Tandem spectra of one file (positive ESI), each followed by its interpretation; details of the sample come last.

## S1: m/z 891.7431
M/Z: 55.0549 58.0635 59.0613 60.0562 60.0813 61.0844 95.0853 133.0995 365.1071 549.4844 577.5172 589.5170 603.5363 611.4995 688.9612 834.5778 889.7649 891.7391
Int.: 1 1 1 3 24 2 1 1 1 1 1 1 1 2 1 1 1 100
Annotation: Not annotated.

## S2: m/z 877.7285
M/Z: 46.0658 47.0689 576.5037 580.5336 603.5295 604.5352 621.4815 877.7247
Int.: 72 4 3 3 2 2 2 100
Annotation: No confident match or formula.

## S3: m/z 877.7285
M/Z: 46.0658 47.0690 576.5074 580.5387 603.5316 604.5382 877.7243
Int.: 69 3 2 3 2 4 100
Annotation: Unknown.

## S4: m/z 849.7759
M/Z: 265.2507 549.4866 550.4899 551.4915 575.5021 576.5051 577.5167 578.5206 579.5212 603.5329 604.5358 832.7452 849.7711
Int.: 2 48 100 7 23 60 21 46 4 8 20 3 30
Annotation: Unassigned.

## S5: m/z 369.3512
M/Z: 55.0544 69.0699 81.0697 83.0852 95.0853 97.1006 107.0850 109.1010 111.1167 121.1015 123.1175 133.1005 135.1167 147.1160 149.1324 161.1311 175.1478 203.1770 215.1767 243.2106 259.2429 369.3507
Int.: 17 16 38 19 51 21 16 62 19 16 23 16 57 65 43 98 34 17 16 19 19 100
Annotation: Assigned ions: 161.1311 C12H17+, 149.1324 C11H17+, 147.1160 C11H15+, 135.1167 C10H15+, 109.1010 C8H13+, 95.0853 C7H11+. Ion formula C27H45+; adduct and structure open. Likely class: Steroids and steroid derivatives. Estimated probability 1.00.

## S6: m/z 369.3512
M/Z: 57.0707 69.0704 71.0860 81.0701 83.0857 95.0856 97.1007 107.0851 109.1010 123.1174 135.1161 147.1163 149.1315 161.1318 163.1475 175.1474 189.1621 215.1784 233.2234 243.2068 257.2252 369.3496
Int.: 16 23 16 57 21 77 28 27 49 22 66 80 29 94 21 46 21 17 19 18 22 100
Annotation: Main product ions: 161.1318 C12H17+, 147.1163 C11H15+. Ion formula C27H45+; adduct and structure open. Likely class: Steroids and steroid derivatives. Estimated probability 1.00.

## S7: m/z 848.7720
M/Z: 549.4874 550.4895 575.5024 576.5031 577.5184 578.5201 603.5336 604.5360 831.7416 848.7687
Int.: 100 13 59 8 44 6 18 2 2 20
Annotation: [M+NH4]+ of TG 50:2, C53H98O6 (rule-based lipid annotation).

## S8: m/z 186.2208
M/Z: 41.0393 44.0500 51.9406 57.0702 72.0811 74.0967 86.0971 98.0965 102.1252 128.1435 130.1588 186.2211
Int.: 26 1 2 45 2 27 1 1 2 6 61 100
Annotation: Tributylamine, C12H27N, [M+H]+, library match (level 2). SMILES CCCCN(CCCC)CCCC. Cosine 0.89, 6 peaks.

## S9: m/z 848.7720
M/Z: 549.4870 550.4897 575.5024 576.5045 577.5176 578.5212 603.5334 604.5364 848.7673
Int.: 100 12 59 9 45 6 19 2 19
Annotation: triacylglycerol; TG 50:2; C53H98O6; [M+NH4]+.

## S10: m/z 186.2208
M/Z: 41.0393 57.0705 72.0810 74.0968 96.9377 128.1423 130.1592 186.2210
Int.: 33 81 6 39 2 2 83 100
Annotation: Level 2: Tributylamine | C12H27N | [M+H]+ | CCCCN(CCCC)CCCC. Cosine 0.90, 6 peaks.

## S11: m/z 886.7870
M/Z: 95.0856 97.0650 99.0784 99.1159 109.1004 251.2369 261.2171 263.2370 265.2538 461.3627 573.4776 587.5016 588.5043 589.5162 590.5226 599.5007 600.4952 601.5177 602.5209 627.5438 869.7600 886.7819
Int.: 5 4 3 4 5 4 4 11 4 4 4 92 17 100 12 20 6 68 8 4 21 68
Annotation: Fragment formulas: 869.7600 C56H101O6+, 601.5177 C39H69O4+, 599.5007 C39H67O4+, 589.5162 C38H69O4+, 587.5016 C38H67O4+, 263.2370 C18H31O+. Lipid: TG 53:4 (C56H100O6, [M+NH4]+). Sum composition; the individual chains are not resolved.

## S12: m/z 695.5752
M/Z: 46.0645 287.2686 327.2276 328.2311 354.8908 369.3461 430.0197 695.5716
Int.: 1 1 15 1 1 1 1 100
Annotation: No annotation.

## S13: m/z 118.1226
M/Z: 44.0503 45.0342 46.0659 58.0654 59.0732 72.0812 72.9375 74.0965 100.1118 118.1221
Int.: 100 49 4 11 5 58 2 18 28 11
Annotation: Main product ions: 72.0812 C4H10N+, 44.0503 C2H6N+. Level 2: N,N-Diethylethanolamine | C6H15NO | [M+H]+ | OCCN(CC)CC No standard was run, so an isomer is possible. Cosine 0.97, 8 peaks.

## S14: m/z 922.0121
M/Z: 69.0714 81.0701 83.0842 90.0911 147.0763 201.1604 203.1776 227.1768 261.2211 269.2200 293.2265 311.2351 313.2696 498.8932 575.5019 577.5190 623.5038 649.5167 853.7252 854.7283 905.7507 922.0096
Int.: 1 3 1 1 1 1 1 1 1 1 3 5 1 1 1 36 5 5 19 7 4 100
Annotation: Unknown.

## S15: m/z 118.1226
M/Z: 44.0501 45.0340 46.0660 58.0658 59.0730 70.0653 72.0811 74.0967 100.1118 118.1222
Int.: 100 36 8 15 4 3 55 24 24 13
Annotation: C6H15NO, seen as [M+H]+. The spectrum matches N,N-Diethylethanolamine, CCN(CC)CCO (MSI level 2). Class: Organic nitrogen compounds / Organonitrogen compounds. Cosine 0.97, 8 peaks.

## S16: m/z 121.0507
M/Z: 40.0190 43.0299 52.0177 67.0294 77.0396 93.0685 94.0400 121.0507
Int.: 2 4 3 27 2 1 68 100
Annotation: Level 2: Purine | C5H4N4 | [M+H]+ | c12cncnc1[nH]cn2. Compound class: Organoheterocyclic compounds > Imidazopyrimidines. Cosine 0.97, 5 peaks.

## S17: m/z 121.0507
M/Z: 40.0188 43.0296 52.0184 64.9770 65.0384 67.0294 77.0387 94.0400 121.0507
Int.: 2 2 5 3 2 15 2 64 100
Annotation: Level 2: Purine | C5H4N4 | [M+H]+ | c1ncc2nc[nH]c2n1 No standard was run, so an isomer is possible. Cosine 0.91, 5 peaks.

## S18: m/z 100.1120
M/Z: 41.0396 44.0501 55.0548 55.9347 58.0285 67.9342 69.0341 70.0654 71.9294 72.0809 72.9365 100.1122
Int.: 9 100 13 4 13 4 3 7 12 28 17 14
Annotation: Likely formula C6H13N ([M+H]+, ion C6H14N+). Estimated probability 0.97.
Structure candidates for C6H13N [M+H]+, most likely first: CC1CCCCN1 0.13; Cyclohexylamine, NC1CCCCC1 0.06; 2,5-dimethylpyrrolidine, CC1CCC(C)N1 0.03; other 0.78

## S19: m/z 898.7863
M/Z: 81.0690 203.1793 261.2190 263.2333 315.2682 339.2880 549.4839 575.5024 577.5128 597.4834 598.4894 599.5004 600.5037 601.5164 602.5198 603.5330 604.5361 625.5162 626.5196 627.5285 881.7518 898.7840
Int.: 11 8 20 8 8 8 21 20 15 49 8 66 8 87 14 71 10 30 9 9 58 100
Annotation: triacylglycerol; TG 54:5; C57H100O6; [M+NH4]+.

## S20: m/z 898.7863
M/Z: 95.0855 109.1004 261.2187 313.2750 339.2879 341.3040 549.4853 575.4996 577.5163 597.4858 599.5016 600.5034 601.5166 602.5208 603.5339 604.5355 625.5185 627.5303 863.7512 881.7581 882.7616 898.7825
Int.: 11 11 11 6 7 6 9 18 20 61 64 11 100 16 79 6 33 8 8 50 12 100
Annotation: Assigned ions: 603.5339 C39H71O4+, 601.5166 C39H69O4+, 599.5016 C39H67O4+, 597.4858 C39H65O4+. [M+NH4]+ of TG 54:5, C57H100O6 (rule-based lipid annotation).

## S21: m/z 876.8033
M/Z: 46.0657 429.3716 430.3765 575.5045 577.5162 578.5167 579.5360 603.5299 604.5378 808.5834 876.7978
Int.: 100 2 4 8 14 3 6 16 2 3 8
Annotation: Main product ions: 603.5299 C39H71O4+, 577.5162 C37H69O4+, 575.5045 C37H67O4+. Ion formula C55H106NO6+; adduct and structure open. Likely class: Glycerolipids. Estimated probability 0.99.

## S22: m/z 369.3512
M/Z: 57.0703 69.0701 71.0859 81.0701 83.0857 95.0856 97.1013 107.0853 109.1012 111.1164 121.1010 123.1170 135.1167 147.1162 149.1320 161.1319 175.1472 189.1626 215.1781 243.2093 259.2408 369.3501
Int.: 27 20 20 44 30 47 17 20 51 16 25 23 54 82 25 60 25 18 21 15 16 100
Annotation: Peaks explained: 161.1319 C12H17+, 147.1162 C11H15+, 135.1167 C10H15+, 109.1012 C8H13+, 95.0856 C7H11+, 81.0701 C6H9+. Ion formula C27H45+; adduct and structure open. Likely class: Steroids and steroid derivatives. Estimated probability 1.00.

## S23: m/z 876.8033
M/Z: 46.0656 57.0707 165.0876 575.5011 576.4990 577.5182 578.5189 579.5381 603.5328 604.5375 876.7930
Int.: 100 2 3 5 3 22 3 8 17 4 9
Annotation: Ion formula C55H106NO6+; adduct and structure open. Likely class: Glycerolipids. Estimated probability 0.99.

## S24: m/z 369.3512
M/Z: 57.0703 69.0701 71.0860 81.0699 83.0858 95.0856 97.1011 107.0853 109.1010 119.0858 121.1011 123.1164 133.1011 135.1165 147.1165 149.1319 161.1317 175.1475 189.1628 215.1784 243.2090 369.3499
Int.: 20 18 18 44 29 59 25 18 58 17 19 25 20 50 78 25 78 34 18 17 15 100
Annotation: Ion formula C27H45+; adduct and structure open. Likely class: Steroids and steroid derivatives. Estimated probability 1.00.

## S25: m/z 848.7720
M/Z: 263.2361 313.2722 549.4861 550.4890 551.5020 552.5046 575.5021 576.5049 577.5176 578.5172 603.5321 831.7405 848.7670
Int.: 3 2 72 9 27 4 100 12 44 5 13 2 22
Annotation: Peaks explained: 577.5176 C37H69O4+, 575.5021 C37H67O4+, 549.4861 C35H65O4+. Lipid: TG 50:2 (C53H98O6, [M+NH4]+).

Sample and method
Organism or sample type: Homo sapiens
Mass spectrometer: 6545 Q-TOF LC/MS
Dataset: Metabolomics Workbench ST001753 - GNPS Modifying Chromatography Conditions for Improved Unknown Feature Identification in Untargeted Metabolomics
